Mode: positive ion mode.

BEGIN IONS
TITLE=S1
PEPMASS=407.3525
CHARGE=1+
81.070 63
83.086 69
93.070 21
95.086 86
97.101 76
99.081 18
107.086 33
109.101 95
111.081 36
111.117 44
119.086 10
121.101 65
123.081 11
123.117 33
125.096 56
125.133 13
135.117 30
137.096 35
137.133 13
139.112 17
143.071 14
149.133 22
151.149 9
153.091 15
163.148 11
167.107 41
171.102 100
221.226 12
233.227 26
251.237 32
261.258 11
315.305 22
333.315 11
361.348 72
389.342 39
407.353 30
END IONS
Ion formula C26H47O3+; adduct and structure open. Elutes at 431 s.
Annotated peaks: 81.070 = C6H9+; 83.086 = C6H11+; 93.070 = C7H9+; 95.086 = C7H11+; 97.101 = C7H13+; 99.081 = C6H11O+; 107.086 = C8H11+; 109.101 = C8H13+; 111.081 = C7H11O+; 111.117 = C8H15+; 119.086 = C9H11+; 121.101 = C9H13+; 123.081 = C8H11O+; 123.117 = C9H15+; 125.096 = C8H13O+; 125.133 = C9H17+; 135.117 = C10H15+; 137.096 = C9H13O+; 137.133 = C10H17+; 139.112 = C9H15O+; 143.071 = C7H11O3+; 149.133 = C11H17+; 151.149 = C11H19+; 153.091 = C9H13O2+; 163.148 = C12H19+; 167.107 = C10H15O2+; 171.102 = C9H15O3+; 221.226 = C16H29+; 233.227 = C17H29+; 251.237 = C17H31O+; 261.258 = C19H33+; 315.305 = C23H39+ (C3H8O3 lost); 333.315 = C23H41O+ (C3H6O2 lost); 361.348 = C25H45O+ (CH2O2 lost); 389.342 = C26H45O2+ (H2O lost); 407.353 = C26H47O3+ (precursor)

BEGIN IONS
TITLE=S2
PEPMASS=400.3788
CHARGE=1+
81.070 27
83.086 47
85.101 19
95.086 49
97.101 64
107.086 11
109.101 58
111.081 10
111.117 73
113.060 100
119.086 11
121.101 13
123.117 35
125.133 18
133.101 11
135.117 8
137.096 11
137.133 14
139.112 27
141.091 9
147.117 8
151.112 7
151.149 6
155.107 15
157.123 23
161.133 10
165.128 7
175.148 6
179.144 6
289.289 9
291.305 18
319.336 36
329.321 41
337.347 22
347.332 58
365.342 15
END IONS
C24H50NO3+; most likely C24H46O3 as [M+NH4]+. No structure assigned. Elutes at 432 s.
Structure candidates for C24H46O3 [M+NH4]+, most likely first: CC(C)CCCC(C)CCCC(C)CCCC1CCC(C(C)C(=O)O)OC1 (0.37); none of these (0.63)
Annotated peaks: 81.070 = C6H9+; 83.086 = C6H11+; 85.101 = C6H13+; 95.086 = C7H11+; 97.101 = C7H13+; 107.086 = C8H11+; 109.101 = C8H13+; 111.081 = C7H11O+; 111.117 = C8H15+; 113.060 = C6H9O2+; 119.086 = C9H11+; 121.101 = C9H13+; 123.117 = C9H15+; 125.133 = C9H17+; 133.101 = C10H13+; 135.117 = C10H15+; 137.096 = C9H13O+; 137.133 = C10H17+; 139.112 = C9H15O+; 141.091 = C8H13O2+; 147.117 = C11H15+; 151.112 = C10H15O+; 151.149 = C11H19+; 155.107 = C9H15O2+; 157.123 = C9H17O2+; 161.133 = C12H17+; 165.128 = C11H17O+; 175.148 = C13H19+; 179.144 = C12H19O+; 289.289 = C21H37+; 291.305 = C21H39+; 319.336 = C23H43+ (CH7NO3 lost); 329.321 = C24H41+ (H9NO3 lost); 337.347 = C23H45O+ (CH5NO2 lost); 347.332 = C24H43O+ (2 H2O + NH3 lost); 365.342 = C24H45O2+ (H2O + NH3 lost)

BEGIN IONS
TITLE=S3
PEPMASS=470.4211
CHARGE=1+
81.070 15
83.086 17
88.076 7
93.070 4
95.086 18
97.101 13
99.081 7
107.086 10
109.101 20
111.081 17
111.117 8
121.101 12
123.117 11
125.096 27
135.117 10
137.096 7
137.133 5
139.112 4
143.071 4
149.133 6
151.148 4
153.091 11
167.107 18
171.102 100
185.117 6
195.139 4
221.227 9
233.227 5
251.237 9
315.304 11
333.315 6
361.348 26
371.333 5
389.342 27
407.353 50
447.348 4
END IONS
C28H56NO4+; most likely C28H52O4 as [M+NH4]+. No structure assigned. Elutes at 432 s.
Annotated peaks: 81.070 = C6H9+; 83.086 = C6H11+; 93.070 = C7H9+; 95.086 = C7H11+; 97.101 = C7H13+; 99.081 = C6H11O+; 107.086 = C8H11+; 109.101 = C8H13+; 111.081 = C7H11O+; 111.117 = C8H15+; 121.101 = C9H13+; 123.117 = C9H15+; 125.096 = C8H13O+; 135.117 = C10H15+; 137.096 = C9H13O+; 137.133 = C10H17+; 139.112 = C9H15O+; 143.071 = C7H11O3+; 149.133 = C11H17+; 151.148 = C11H19+; 153.091 = C9H13O2+; 167.107 = C10H15O2+; 171.102 = C9H15O3+; 185.117 = C10H17O3+; 195.139 = C12H19O2+; 221.227 = C16H29+; 233.227 = C17H29+; 251.237 = C17H31O+; 361.348 = C25H45O+; 371.333 = C26H43O+ (C2H13NO3 lost); 389.342 = C26H45O2+ (C2H11NO2 lost); 407.353 = C26H47O3+ (C2H9NO lost)

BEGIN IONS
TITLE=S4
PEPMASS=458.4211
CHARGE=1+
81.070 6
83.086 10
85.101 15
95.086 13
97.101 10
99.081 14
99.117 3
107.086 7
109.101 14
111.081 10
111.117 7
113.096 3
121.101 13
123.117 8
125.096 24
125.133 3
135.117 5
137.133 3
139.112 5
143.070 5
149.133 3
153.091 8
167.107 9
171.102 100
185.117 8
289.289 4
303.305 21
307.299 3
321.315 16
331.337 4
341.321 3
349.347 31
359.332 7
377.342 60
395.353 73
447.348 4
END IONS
C27H56NO4+; most likely C27H52O4 as [M+NH4]+. No structure assigned. Elutes at 435 s.
Annotated peaks: 81.070 = C6H9+; 83.086 = C6H11+; 85.101 = C6H13+; 95.086 = C7H11+; 97.101 = C7H13+; 99.081 = C6H11O+; 107.086 = C8H11+; 109.101 = C8H13+; 111.081 = C7H11O+; 111.117 = C8H15+; 121.101 = C9H13+; 123.117 = C9H15+; 125.096 = C8H13O+; 135.117 = C10H15+; 139.112 = C9H15O+; 143.070 = C7H11O3+; 153.091 = C9H13O2+; 167.107 = C10H15O2+; 171.102 = C9H15O3+; 185.117 = C10H17O3+; 349.347 = C24H45O+; 359.332 = C25H43O+ (C2H13NO3 lost); 377.342 = C25H45O2+ (C2H11NO2 lost); 395.353 = C25H47O3+ (C2H9NO lost)

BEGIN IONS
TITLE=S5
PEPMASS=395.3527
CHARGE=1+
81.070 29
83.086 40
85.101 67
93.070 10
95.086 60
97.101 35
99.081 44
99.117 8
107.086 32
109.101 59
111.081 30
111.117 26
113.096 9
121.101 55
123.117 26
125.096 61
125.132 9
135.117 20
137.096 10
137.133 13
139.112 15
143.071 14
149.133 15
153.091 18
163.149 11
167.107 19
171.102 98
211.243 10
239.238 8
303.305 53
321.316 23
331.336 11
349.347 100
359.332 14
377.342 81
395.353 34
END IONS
Ion formula C25H47O3+; adduct and structure open. Elutes at 436 s.
Annotated peaks: 81.070 = C6H9+; 83.086 = C6H11+; 85.101 = C6H13+; 93.070 = C7H9+; 95.086 = C7H11+; 97.101 = C7H13+; 99.081 = C6H11O+; 99.117 = C7H15+; 107.086 = C8H11+; 109.101 = C8H13+; 111.081 = C7H11O+; 111.117 = C8H15+; 113.096 = C7H13O+; 121.101 = C9H13+; 123.117 = C9H15+; 125.096 = C8H13O+; 125.132 = C9H17+; 135.117 = C10H15+; 137.096 = C9H13O+; 137.133 = C10H17+; 139.112 = C9H15O+; 143.071 = C7H11O3+; 149.133 = C11H17+; 153.091 = C9H13O2+; 163.149 = C12H19+; 167.107 = C10H15O2+; 171.102 = C9H15O3+; 211.243 = C15H31+; 239.238 = C16H31O+; 303.305 = C22H39+ (C3H8O3 lost); 321.316 = C22H41O+ (C3H6O2 lost); 331.336 = C24H43+ (CH2O2 + H2O lost); 349.347 = C24H45O+ (CH2O2 lost); 359.332 = C25H43O+ (2 H2O lost); 377.342 = C25H45O2+ (H2O lost); 395.353 = C25H47O3+ (precursor)

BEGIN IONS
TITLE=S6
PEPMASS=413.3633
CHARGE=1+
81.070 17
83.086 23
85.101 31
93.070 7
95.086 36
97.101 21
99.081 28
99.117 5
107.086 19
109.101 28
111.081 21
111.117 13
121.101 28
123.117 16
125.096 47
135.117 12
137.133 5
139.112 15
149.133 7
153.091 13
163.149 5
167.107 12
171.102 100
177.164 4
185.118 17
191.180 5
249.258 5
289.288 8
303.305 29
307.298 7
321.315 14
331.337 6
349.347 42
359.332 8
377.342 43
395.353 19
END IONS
C25H49O4+; most likely C25H48O4 as [M+H]+. No structure assigned. Elutes at 436 s.
Annotated peaks: 81.070 = C6H9+; 83.086 = C6H11+; 85.101 = C6H13+; 93.070 = C7H9+; 95.086 = C7H11+; 97.101 = C7H13+; 99.081 = C6H11O+; 99.117 = C7H15+; 107.086 = C8H11+; 109.101 = C8H13+; 111.081 = C7H11O+; 111.117 = C8H15+; 121.101 = C9H13+; 123.117 = C9H15+; 125.096 = C8H13O+; 135.117 = C10H15+; 137.133 = C10H17+; 139.112 = C9H15O+; 149.133 = C11H17+; 153.091 = C9H13O2+; 163.149 = C12H19+; 167.107 = C10H15O2+; 171.102 = C9H15O3+; 177.164 = C13H21+; 185.118 = C10H17O3+; 191.180 = C14H23+; 249.258 = C18H33+; 303.305 = C22H39+; 321.315 = C22H41O+ (C3H8O3 lost); 331.337 = C24H43+ (CH6O4 lost); 349.347 = C24H45O+ (CH2O2 + H2O lost); 359.332 = C25H43O+ (3 H2O lost); 377.342 = C25H45O2+ (2 H2O lost); 395.353 = C25H47O3+ (H2O lost)

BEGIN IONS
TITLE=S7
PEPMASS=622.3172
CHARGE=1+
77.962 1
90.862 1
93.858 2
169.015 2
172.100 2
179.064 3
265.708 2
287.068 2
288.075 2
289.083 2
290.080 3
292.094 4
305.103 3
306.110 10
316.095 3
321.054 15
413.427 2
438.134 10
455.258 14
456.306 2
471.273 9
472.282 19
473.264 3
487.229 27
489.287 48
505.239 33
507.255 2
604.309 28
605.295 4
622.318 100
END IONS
Unknown. Elutes at 439 s.

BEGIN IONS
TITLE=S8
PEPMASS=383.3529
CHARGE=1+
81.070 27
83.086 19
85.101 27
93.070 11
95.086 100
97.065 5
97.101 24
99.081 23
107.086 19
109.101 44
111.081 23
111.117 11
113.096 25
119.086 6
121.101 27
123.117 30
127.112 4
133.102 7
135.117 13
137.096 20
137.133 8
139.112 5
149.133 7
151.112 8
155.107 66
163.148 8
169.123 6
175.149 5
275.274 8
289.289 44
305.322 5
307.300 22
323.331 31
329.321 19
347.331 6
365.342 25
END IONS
C24H47O3+; most likely C24H46O3 as [M+H]+. No structure assigned. Elutes at 440 s.
Annotated peaks: 81.070 = C6H9+; 83.086 = C6H11+; 85.101 = C6H13+; 93.070 = C7H9+; 95.086 = C7H11+; 97.065 = C6H9O+; 97.101 = C7H13+; 99.081 = C6H11O+; 107.086 = C8H11+; 109.101 = C8H13+; 111.081 = C7H11O+; 111.117 = C8H15+; 113.096 = C7H13O+; 119.086 = C9H11+; 121.101 = C9H13+; 123.117 = C9H15+; 127.112 = C8H15O+; 133.102 = C10H13+; 135.117 = C10H15+; 137.096 = C9H13O+; 137.133 = C10H17+; 139.112 = C9H15O+; 149.133 = C11H17+; 151.112 = C10H15O+; 155.107 = C9H15O2+; 163.148 = C12H19+; 169.123 = C10H17O2+; 175.149 = C13H19+; 289.289 = C21H37+ (C3H10O3 lost); 305.322 = C22H41+ (C2H6O3 lost); 307.300 = C21H39O+ (C3H8O2 lost); 323.331 = C22H43O+ (C2H4O2 lost); 329.321 = C24H41+ (3 H2O lost); 347.331 = C24H43O+ (2 H2O lost); 365.342 = C24H45O2+ (H2O lost)

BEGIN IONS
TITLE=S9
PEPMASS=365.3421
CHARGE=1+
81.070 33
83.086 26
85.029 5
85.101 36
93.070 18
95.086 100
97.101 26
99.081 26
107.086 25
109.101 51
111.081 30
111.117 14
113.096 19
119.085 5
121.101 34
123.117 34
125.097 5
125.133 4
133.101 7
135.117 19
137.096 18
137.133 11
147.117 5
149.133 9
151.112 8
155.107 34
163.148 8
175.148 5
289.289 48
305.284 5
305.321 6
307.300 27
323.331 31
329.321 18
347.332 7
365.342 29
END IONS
Ion formula C24H45O2+; adduct and structure open. Elutes at 440 s.
Annotated peaks: 81.070 = C6H9+; 83.086 = C6H11+; 85.029 = C4H5O2+; 85.101 = C6H13+; 93.070 = C7H9+; 95.086 = C7H11+; 97.101 = C7H13+; 99.081 = C6H11O+; 107.086 = C8H11+; 109.101 = C8H13+; 111.081 = C7H11O+; 111.117 = C8H15+; 113.096 = C7H13O+; 119.085 = C9H11+; 121.101 = C9H13+; 123.117 = C9H15+; 125.097 = C8H13O+; 125.133 = C9H17+; 133.101 = C10H13+; 135.117 = C10H15+; 137.096 = C9H13O+; 137.133 = C10H17+; 147.117 = C11H15+; 149.133 = C11H17+; 151.112 = C10H15O+; 155.107 = C9H15O2+; 163.148 = C12H19+; 175.148 = C13H19+; 289.289 = C21H37+ (C3H8O2 lost); 305.284 = C21H37O+ (C3H8O lost); 305.321 = C22H41+ (C2H4O2 lost); 307.300 = C21H39O+ (C3H6O lost); 323.331 = C22H43O+ (C2H2O lost); 329.321 = C24H41+ (2 H2O lost); 347.332 = C24H43O+ (H2O lost); 365.342 = C24H45O2+ (precursor)

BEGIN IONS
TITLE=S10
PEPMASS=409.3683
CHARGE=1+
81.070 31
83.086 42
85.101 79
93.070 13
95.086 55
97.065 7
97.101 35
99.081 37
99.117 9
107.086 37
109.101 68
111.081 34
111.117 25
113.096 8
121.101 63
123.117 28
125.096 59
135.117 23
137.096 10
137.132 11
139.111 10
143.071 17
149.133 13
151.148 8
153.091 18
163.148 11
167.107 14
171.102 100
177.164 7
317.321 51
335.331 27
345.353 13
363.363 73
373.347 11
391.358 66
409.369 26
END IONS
Ion formula C26H49O3+; adduct and structure open. Elutes at 446 s.
Annotated peaks: 81.070 = C6H9+; 83.086 = C6H11+; 85.101 = C6H13+; 93.070 = C7H9+; 95.086 = C7H11+; 97.065 = C6H9O+; 97.101 = C7H13+; 99.081 = C6H11O+; 99.117 = C7H15+; 107.086 = C8H11+; 109.101 = C8H13+; 111.081 = C7H11O+; 111.117 = C8H15+; 113.096 = C7H13O+; 121.101 = C9H13+; 123.117 = C9H15+; 125.096 = C8H13O+; 135.117 = C10H15+; 137.096 = C9H13O+; 137.132 = C10H17+; 139.111 = C9H15O+; 143.071 = C7H11O3+; 149.133 = C11H17+; 151.148 = C11H19+; 153.091 = C9H13O2+; 163.148 = C12H19+; 167.107 = C10H15O2+; 171.102 = C9H15O3+; 177.164 = C13H21+; 317.321 = C23H41+ (C3H8O3 lost); 335.331 = C23H43O+ (C3H6O2 lost); 345.353 = C25H45+ (CH2O2 + H2O lost); 363.363 = C25H47O+ (CH2O2 lost); 373.347 = C26H45O+ (2 H2O lost); 391.358 = C26H47O2+ (H2O lost); 409.369 = C26H49O3+ (precursor)

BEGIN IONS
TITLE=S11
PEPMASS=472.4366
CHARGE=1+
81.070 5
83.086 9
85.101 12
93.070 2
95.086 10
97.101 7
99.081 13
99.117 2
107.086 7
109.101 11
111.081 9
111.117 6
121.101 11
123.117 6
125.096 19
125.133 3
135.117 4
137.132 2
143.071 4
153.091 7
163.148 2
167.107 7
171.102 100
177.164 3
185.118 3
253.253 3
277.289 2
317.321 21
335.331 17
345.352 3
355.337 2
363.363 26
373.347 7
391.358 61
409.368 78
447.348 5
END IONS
C28H58NO4+; most likely C28H54O4 as [M+NH4]+. No structure assigned. Elutes at 447 s.
Annotated peaks: 81.070 = C6H9+; 83.086 = C6H11+; 85.101 = C6H13+; 95.086 = C7H11+; 97.101 = C7H13+; 99.081 = C6H11O+; 107.086 = C8H11+; 109.101 = C8H13+; 111.081 = C7H11O+; 111.117 = C8H15+; 121.101 = C9H13+; 123.117 = C9H15+; 125.096 = C8H13O+; 143.071 = C7H11O3+; 153.091 = C9H13O2+; 167.107 = C10H15O2+; 171.102 = C9H15O3+; 363.363 = C25H47O+; 373.347 = C26H45O+ (C2H13NO3 lost); 391.358 = C26H47O2+ (C2H11NO2 lost); 409.368 = C26H49O3+ (C2H9NO lost)

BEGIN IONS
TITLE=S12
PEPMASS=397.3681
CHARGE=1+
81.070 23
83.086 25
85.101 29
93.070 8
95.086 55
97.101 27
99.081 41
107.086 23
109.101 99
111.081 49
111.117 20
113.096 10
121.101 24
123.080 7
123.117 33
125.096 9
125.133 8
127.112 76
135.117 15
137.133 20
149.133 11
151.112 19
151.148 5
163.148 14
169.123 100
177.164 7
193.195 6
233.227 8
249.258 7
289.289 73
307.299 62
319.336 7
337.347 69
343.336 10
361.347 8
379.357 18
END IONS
Ion formula C25H49O3+; adduct and structure open. Elutes at 447 s.
Annotated peaks: 81.070 = C6H9+; 83.086 = C6H11+; 85.101 = C6H13+; 93.070 = C7H9+; 95.086 = C7H11+; 97.101 = C7H13+; 99.081 = C6H11O+; 107.086 = C8H11+; 109.101 = C8H13+; 111.081 = C7H11O+; 111.117 = C8H15+; 113.096 = C7H13O+; 121.101 = C9H13+; 123.080 = C8H11O+; 123.117 = C9H15+; 125.096 = C8H13O+; 125.133 = C9H17+; 127.112 = C8H15O+; 135.117 = C10H15+; 137.133 = C10H17+; 149.133 = C11H17+; 151.112 = C10H15O+; 151.148 = C11H19+; 163.148 = C12H19+; 169.123 = C10H17O2+; 177.164 = C13H21+; 193.195 = C14H25+; 249.258 = C18H33+; 307.299 = C21H39O+ (C4H10O2 lost); 319.336 = C23H43+ (C2H6O3 lost); 337.347 = C23H45O+ (C2H4O2 lost); 343.336 = C25H43+ (3 H2O lost); 361.347 = C25H45O+ (2 H2O lost); 379.357 = C25H47O2+ (H2O lost)

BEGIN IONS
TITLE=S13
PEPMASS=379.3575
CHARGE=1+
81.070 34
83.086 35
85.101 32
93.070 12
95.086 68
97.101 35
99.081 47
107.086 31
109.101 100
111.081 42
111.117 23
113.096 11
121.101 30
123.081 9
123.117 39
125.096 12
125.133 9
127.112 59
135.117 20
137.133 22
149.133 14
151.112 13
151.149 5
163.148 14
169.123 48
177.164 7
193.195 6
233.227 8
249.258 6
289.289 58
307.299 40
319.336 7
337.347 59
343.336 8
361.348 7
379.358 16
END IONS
Ion formula C25H47O2+; adduct and structure open. May be an in-source fragment of S12. Elutes at 448 s.
Annotated peaks: 81.070 = C6H9+; 83.086 = C6H11+; 85.101 = C6H13+; 93.070 = C7H9+; 95.086 = C7H11+; 97.101 = C7H13+; 99.081 = C6H11O+; 107.086 = C8H11+; 109.101 = C8H13+; 111.081 = C7H11O+; 111.117 = C8H15+; 113.096 = C7H13O+; 121.101 = C9H13+; 123.081 = C8H11O+; 123.117 = C9H15+; 125.096 = C8H13O+; 125.133 = C9H17+; 127.112 = C8H15O+; 135.117 = C10H15+; 137.133 = C10H17+; 149.133 = C11H17+; 151.112 = C10H15O+; 151.149 = C11H19+; 163.148 = C12H19+; 169.123 = C10H17O2+; 177.164 = C13H21+; 193.195 = C14H25+; 233.227 = C17H29+; 249.258 = C18H33+; 289.289 = C21H37+ (C4H10O2 lost); 307.299 = C21H39O+ (C4H8O lost); 319.336 = C23H43+ (C2H4O2 lost); 337.347 = C23H45O+ (C2H2O lost); 343.336 = C25H43+ (2 H2O lost); 361.348 = C25H45O+ (H2O lost); 379.358 = C25H47O2+ (precursor)

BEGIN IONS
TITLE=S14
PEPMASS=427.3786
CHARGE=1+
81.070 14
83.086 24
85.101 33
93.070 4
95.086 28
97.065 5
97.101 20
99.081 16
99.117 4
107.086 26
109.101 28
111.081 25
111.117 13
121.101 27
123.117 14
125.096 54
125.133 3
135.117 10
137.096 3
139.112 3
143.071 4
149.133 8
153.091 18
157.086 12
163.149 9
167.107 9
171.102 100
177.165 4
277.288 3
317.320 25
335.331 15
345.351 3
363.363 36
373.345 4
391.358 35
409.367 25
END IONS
C26H51O4+; most likely C26H50O4 as [M+H]+. No structure assigned. Elutes at 448 s.
Annotated peaks: 81.070 = C6H9+; 83.086 = C6H11+; 85.101 = C6H13+; 95.086 = C7H11+; 97.065 = C6H9O+; 97.101 = C7H13+; 99.081 = C6H11O+; 99.117 = C7H15+; 107.086 = C8H11+; 109.101 = C8H13+; 111.081 = C7H11O+; 111.117 = C8H15+; 121.101 = C9H13+; 123.117 = C9H15+; 125.096 = C8H13O+; 135.117 = C10H15+; 143.071 = C7H11O3+; 149.133 = C11H17+; 153.091 = C9H13O2+; 157.086 = C8H13O3+; 163.149 = C12H19+; 167.107 = C10H15O2+; 171.102 = C9H15O3+; 177.165 = C13H21+; 317.320 = C23H41+; 335.331 = C23H43O+ (C3H8O3 lost); 363.363 = C25H47O+ (CH2O2 + H2O lost); 391.358 = C26H47O2+ (2 H2O lost); 409.367 = C26H49O3+ (H2O lost)

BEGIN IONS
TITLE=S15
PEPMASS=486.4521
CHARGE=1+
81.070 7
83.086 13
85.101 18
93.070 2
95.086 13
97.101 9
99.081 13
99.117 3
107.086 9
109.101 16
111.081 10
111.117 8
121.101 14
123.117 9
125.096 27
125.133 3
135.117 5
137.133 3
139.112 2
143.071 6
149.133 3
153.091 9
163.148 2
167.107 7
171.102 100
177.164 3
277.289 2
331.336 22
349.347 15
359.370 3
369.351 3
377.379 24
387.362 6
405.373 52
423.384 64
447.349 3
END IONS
C29H60NO4+; most likely C29H56O4 as [M+NH4]+. No structure assigned. Likely class: Fatty Acyls. Elutes at 456 s.
Annotated peaks: 81.070 = C6H9+; 83.086 = C6H11+; 85.101 = C6H13+; 95.086 = C7H11+; 97.101 = C7H13+; 99.081 = C6H11O+; 107.086 = C8H11+; 109.101 = C8H13+; 111.081 = C7H11O+; 111.117 = C8H15+; 121.101 = C9H13+; 123.117 = C9H15+; 125.096 = C8H13O+; 135.117 = C10H15+; 143.071 = C7H11O3+; 153.091 = C9H13O2+; 167.107 = C10H15O2+; 171.102 = C9H15O3+; 377.379 = C26H49O+; 387.362 = C27H47O+ (C2H13NO3 lost); 405.373 = C27H49O2+ (C2H11NO2 lost); 423.384 = C27H51O3+ (C2H9NO lost)

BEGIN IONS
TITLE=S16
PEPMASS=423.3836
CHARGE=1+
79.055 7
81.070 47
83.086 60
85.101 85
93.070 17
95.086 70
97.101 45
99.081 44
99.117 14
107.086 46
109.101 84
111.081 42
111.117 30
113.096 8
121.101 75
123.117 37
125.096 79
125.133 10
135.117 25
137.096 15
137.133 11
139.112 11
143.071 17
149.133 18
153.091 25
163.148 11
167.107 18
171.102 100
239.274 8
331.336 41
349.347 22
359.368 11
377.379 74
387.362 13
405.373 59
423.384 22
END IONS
Ion formula C27H51O3+; adduct and structure open. Co-elutes with S15, which gives this ion as a fragment: possibly formed in the source. Elutes at 457 s.
Annotated peaks: 79.055 = C6H7+; 81.070 = C6H9+; 83.086 = C6H11+; 85.101 = C6H13+; 93.070 = C7H9+; 95.086 = C7H11+; 97.101 = C7H13+; 99.081 = C6H11O+; 99.117 = C7H15+; 107.086 = C8H11+; 109.101 = C8H13+; 111.081 = C7H11O+; 111.117 = C8H15+; 113.096 = C7H13O+; 121.101 = C9H13+; 123.117 = C9H15+; 125.096 = C8H13O+; 125.133 = C9H17+; 135.117 = C10H15+; 137.096 = C9H13O+; 137.133 = C10H17+; 139.112 = C9H15O+; 143.071 = C7H11O3+; 149.133 = C11H17+; 153.091 = C9H13O2+; 163.148 = C12H19+; 167.107 = C10H15O2+; 171.102 = C9H15O3+; 239.274 = C17H35+; 331.336 = C24H43+ (C3H8O3 lost); 349.347 = C24H45O+ (C3H6O2 lost); 359.368 = C26H47+ (CH2O2 + H2O lost); 377.379 = C26H49O+ (CH2O2 lost); 387.362 = C27H47O+ (2 H2O lost); 405.373 = C27H49O2+ (H2O lost); 423.384 = C27H51O3+ (precursor)

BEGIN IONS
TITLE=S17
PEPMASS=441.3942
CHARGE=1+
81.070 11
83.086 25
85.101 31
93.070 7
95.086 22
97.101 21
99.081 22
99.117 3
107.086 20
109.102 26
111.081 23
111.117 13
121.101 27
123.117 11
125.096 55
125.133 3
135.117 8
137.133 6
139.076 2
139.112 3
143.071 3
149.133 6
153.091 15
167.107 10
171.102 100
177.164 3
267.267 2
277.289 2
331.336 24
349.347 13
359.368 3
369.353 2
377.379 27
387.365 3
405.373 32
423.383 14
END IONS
C27H53O4+; most likely C27H52O4 as [M+H]+. No structure assigned. Elutes at 457 s.
Annotated peaks: 81.070 = C6H9+; 83.086 = C6H11+; 85.101 = C6H13+; 93.070 = C7H9+; 95.086 = C7H11+; 97.101 = C7H13+; 99.081 = C6H11O+; 107.086 = C8H11+; 109.102 = C8H13+; 111.081 = C7H11O+; 111.117 = C8H15+; 121.101 = C9H13+; 123.117 = C9H15+; 125.096 = C8H13O+; 135.117 = C10H15+; 137.133 = C10H17+; 149.133 = C11H17+; 153.091 = C9H13O2+; 167.107 = C10H15O2+; 171.102 = C9H15O3+; 331.336 = C24H43+; 349.347 = C24H45O+ (C3H8O3 lost); 377.379 = C26H49O+ (CH2O2 + H2O lost); 405.373 = C27H49O2+ (2 H2O lost); 423.383 = C27H51O3+ (H2O lost)

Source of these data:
Species: Homo sapiens
Instrument: Q Exactive
Method: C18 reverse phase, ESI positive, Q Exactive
Clinical group: no disease reported
Material: tooth powder
Extract: methanol-water (1:1)
Dataset: phase2 1000 teeth
